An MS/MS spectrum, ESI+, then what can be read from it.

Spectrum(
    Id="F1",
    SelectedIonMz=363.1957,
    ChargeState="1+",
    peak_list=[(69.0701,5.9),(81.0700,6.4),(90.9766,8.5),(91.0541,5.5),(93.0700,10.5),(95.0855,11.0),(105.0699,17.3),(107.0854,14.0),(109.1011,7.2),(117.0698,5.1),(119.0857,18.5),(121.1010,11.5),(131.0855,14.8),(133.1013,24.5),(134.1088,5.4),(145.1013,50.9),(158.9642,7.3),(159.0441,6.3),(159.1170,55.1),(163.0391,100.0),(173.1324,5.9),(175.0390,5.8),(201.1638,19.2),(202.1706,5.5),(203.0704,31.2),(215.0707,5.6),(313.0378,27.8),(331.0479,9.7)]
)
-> Tentative composition C24H27O3+. Confidence 0.54. Retention 9.2 min.
Peak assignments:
- 69.0701 C5H9+
- 81.0700 C6H9+
- 91.0541 C7H7+
- 93.0700 C7H9+
- 95.0855 C7H11+
- 105.0699 C8H9+
- 107.0854 C8H11+
- 109.1011 C8H13+
- 117.0698 C9H9+
- 119.0857 C9H11+
- 121.1010 C9H13+
- 131.0855 C10H11+
- 133.1013 C10H13+
- 145.1013 C11H13+
- 159.0441 C10H7O2+
- 159.1170 C12H15+
- 163.0391 C9H7O3+
- 173.1324 C13H17+
- 175.0390 C10H7O3+
- 201.1638 C15H21+
- 203.0704 C12H11O3+
- 215.0707 C13H11O3+

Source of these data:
Mass spectrometer: Q-Exactive plus
Preparation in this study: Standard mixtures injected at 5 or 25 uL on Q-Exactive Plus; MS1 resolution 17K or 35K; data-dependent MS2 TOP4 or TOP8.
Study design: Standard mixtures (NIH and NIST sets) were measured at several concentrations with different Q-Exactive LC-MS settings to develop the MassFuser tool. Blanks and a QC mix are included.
This injection: method: MS1 resolution 35K, TOP4; material: NIH standard mixture; run type: standard; dose: concentration level 1
Data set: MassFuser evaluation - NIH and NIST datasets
